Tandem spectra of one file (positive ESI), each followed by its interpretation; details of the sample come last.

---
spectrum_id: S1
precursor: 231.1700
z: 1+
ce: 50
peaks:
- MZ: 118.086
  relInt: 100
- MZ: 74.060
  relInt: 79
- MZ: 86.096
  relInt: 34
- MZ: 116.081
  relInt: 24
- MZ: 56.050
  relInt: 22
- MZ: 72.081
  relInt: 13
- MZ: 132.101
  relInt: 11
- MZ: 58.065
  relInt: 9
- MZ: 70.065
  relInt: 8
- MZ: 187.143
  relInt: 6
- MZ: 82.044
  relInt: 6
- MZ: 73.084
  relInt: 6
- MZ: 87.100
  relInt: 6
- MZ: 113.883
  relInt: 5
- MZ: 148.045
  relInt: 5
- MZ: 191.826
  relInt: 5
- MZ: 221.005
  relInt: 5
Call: Ion formula C11H23N2O3+; adduct and structure open. May be an in-source fragment. Observed at 5.5 min.
Peak formulas, by exact mass: 187.143: C9H19N2O2+; 132.101: C6H14NO2+; 118.086: C5H12NO2+; 86.096: C5H12N+; 74.060: C3H8NO+; 72.081: C4H10N+; 70.065: C4H8N+; 58.065: C3H8N+; 56.050: C3H6N+

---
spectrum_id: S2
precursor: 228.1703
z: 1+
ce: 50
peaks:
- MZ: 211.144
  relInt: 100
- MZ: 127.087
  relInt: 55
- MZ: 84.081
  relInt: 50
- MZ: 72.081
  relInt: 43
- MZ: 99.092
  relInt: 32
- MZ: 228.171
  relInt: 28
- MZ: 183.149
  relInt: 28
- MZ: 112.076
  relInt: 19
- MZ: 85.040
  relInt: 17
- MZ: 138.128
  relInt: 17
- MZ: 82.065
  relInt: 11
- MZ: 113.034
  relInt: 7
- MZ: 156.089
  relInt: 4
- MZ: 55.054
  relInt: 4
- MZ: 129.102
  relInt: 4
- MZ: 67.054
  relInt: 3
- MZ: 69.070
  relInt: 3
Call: Ion formula C11H22N3O2+; adduct and structure open. Observed at 5.5 min.
Peak formulas, by exact mass: 228.171: C11H22N3O2+ (precursor); 211.144: C11H19N2O2+; 183.149: C10H19N2O+; 138.128: C9H16N+; 127.087: C6H11N2O+; 113.034: C4H5N2O2+; 112.076: C6H10NO+; 99.092: C5H11N2+; 85.040: C3H5N2O+; 84.081: C5H10N+; 82.065: C5H8N+; 72.081: C4H10N+; 55.054: C4H7+

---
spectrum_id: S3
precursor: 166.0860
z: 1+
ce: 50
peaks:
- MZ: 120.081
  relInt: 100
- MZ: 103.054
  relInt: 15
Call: [M+H]+, C9H11NO2, NC(Cc1ccccc1)C(=O)O, Phenylalanine [level 2]. Observed at 5.5 min.
Peak formulas, by exact mass: 120.081: C8H10N+; 103.054: C8H7+

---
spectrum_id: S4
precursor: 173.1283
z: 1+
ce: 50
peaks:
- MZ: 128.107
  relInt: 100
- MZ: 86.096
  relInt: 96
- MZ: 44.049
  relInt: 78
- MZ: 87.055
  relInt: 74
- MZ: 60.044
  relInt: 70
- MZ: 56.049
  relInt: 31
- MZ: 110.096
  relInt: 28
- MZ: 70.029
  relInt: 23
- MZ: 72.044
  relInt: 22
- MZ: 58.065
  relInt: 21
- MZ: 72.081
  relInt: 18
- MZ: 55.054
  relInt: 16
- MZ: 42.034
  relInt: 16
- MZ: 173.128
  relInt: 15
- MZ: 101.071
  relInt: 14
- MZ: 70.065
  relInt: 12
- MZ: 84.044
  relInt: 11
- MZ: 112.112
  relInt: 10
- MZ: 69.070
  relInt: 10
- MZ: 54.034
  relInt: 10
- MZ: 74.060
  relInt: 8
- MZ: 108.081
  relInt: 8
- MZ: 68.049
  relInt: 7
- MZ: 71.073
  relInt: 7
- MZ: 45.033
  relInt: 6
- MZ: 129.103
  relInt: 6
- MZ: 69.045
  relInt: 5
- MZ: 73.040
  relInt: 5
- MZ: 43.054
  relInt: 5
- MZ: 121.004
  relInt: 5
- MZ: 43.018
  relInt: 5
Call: Ion formula C8H17N2O2+; adduct and structure open. Observed at 5.5 min.
Peak formulas, by exact mass: 173.128: C8H17N2O2+ (precursor); 129.103: C6H13N2O+; 128.107: C7H14NO+; 112.112: C7H14N+; 110.096: C7H12N+; 108.081: C7H10N+; 101.071: C4H9N2O+; 87.055: C3H7N2O+; 86.096: C5H12N+; 84.044: C4H6NO+; 74.060: C3H8NO+; 73.040: C2H5N2O+; 72.081: C4H10N+; 72.044: C3H6NO+; 70.065: C4H8N+; 70.029: C3H4NO+; 69.070: C5H9+; 69.045: C3H5N2+; 68.049: C4H6N+; 60.044: C2H6NO+; 58.065: C3H8N+; 56.049: C3H6N+; 55.054: C4H7+; 54.034: C3H4N+; 45.033: C2H5O+; 44.049: C2H6N+; 43.054: C3H7+; 43.018: C2H3O+; 42.034: C2H4N+

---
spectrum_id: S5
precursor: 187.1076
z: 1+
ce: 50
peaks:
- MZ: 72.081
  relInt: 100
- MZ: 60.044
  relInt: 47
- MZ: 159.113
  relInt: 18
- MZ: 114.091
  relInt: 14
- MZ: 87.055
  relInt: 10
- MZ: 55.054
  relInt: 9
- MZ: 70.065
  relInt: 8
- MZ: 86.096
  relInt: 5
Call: Ion formula C8H15N2O3+; adduct and structure open. Likely class: Carboxylic acids and derivatives. May be an in-source fragment. Observed at 5.5 min.
Peak formulas, by exact mass: 159.113: C7H15N2O2+; 114.091: C6H12NO+; 87.055: C3H7N2O+; 86.096: C5H12N+; 72.081: C4H10N+; 70.065: C4H8N+; 60.044: C2H6NO+; 55.054: C4H7+

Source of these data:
Organism: Escherichia coli
Mass spectrometer: Thermo Orbitrap Exploris 240
This injection: time: 2 h; strain: clinical isolate; treatment: untreated growth control; material: culture supernatant
Project: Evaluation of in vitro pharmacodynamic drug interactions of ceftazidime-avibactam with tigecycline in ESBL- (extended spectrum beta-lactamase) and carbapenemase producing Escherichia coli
